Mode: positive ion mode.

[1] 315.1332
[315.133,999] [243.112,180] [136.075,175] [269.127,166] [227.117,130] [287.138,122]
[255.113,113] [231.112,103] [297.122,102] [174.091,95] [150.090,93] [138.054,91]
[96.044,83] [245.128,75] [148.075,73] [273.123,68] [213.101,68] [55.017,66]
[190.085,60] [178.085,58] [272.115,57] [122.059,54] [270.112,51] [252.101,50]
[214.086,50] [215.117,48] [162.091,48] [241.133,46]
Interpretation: Best ion formula, uncertain: C17H19N2O4+. tR 12.5 min.
Peak assignments: 55.017 = C3H3O+ | 96.044 = C5H6NO+ | 122.059 = C7H8NO+ | 136.075 = C8H10NO+ | 138.054 = C7H8NO2+ | 148.075 = C9H10NO+ | 150.090 = C9H12NO+ | 162.091 = C10H12NO+ | 174.091 = C11H12NO+ | 178.085 = C10H12NO2+ | 190.085 = C11H12NO2+ | 213.101 = C13H13N2O+ | 214.086 = C13H12NO2+ | 215.117 = C13H15N2O+ | 227.117 = C14H15N2O+ | 231.112 = C13H15N2O2+ | 241.133 = C15H17N2O+ | 243.112 = C14H15N2O2+ | 245.128 = C14H17N2O2+ | 252.101 = C16H14NO2+ | 269.127 = C16H17N2O2+ | 270.112 = C16H16NO3+ | 272.115 = C15H16N2O3+• | 273.123 = C15H17N2O3+ | 287.138 = C16H19N2O3+ | 297.122 = C17H17N2O3+ | 315.133 = precursor

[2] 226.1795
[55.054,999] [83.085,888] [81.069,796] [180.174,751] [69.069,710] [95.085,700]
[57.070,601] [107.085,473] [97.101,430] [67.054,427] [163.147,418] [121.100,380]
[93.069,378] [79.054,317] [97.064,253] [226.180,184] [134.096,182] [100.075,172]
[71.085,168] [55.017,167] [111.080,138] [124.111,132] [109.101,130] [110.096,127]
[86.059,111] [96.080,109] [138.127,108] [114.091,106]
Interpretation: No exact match. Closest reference: FA 13:1;O2 ([M+H-H2O]+ 227.1642), shifted by -0.9840 (+HN -O). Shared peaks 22, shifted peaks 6. Ion formula C13H24NO2+. Suggests O replaced by NH (such as acid to amide). The formula is firmer than the structure. tR 12.5 min.
Peak assignments: 55.017 = C3H3O+ | 55.054 = C4H7+ | 57.070 = C4H9+ | 67.054 = C5H7+ | 69.069 = C5H9+ | 71.085 = C5H11+ | 79.054 = C6H7+ | 81.069 = C6H9+ | 83.085 = C6H11+ | 93.069 = C7H9+ | 95.085 = C7H11+ | 96.080 = C6H10N+ | 97.064 = C6H9O+ | 97.101 = C7H13+ | 100.075 = C5H10NO+ | 107.085 = C8H11+ | 109.101 = C8H13+ | 110.096 = C7H12N+ | 111.080 = C7H11O+ | 114.091 = C6H12NO+ | 121.100 = C9H13+ | 124.111 = C8H14N+ | 138.127 = C9H16N+ | 163.147 = C12H19+ | 180.174 = C12H22N+ | 226.180 = precursor

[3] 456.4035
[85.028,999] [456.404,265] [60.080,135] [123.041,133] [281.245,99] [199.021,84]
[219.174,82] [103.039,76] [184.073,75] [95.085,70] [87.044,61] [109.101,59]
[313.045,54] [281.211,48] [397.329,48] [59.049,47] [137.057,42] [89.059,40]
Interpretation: Level 3: CAR 20:0 | C27H53NO4 | [M+H]+. Branching and the place of the chain on the backbone are not determined. tR 12.5 min.
Peak assignments: 59.049 = C3H7O+ | 60.080 = C3H10N+ | 85.028 = C4H5O2+ | 87.044 = C4H7O2+ | 95.085 = C7H11+ | 103.039 = C4H7O3+ | 109.101 = C8H13+ | 281.245 = C18H33O2+ | 397.329 = C24H45O4+ | 456.404 = precursor

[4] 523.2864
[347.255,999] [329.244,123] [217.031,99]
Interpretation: Likely formula C26H44O9 ([M+Na]+, ion C26H44NaO9+). tR 12.6 min.
Peak assignments: 217.031 = C6H10NaO7+ | 347.255 = C22H35O3+

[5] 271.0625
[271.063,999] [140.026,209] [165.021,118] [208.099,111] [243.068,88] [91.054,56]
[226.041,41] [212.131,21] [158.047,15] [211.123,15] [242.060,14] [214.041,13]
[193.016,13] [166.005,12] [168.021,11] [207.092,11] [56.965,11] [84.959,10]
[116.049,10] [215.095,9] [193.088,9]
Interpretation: Likely formula C15H11ClN2O ([M+H]+, ion C15H12ClN2O+). Class: Benzodiazepines. tR 12.6 min.
Possible structures for C15H11ClN2O [M+H]+ (probability): Nordiazepam, OC1=Nc2ccc(Cl)cc2C(c2ccccc2)=NC1, p=30% | 7-chloro-5-phenyl-1H-1,4-benzodiazepin-3-ol, OC1=CNc2ccc(Cl)cc2C(c2ccccc2)=N1, p=16% | 6-chloro-3-phenyl-2H-quinoxaline-1-carbaldehyde, O=CN1CC(c2ccccc2)=Nc2cc(Cl)ccc21, p=6% | 8-chloro-5-phenyl-1,3-dihydro-1,4-benzodiazepin-2-one, O=C1CN=C(c2ccccc2)c2ccc(Cl)cc2N1, p=6% | 6-chloro-4-phenyl-1,2-dihydroquinazoline-2-carbaldehyde, O=CC1N=C(c2ccccc2)c2cc(Cl)ccc2N1, p=5% | something else, p=37%
Peak assignments: 91.054 = C7H7+ | 116.049 = C8H6N+ | 140.026 = C7H7ClN+ | 165.021 = C8H6ClN2+ | 166.005 = C8H5ClNO+ | 168.021 = C8H7ClNO+ | 193.016 = C9H6ClN2O+ | 208.099 = C14H12N2+• | 214.041 = C13H9ClN+ | 271.063 = precursor

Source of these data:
Organism: Homo sapiens
Acquired on: Orbitrap Fusion Lumos
Preparation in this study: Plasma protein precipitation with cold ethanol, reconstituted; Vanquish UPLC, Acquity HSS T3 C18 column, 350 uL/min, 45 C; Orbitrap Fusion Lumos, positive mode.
This injection: extract: cold ethanol protein precipitation; method: C18 HSS T3, positive mode; material: plasma (NIST SRM 1950)
Project: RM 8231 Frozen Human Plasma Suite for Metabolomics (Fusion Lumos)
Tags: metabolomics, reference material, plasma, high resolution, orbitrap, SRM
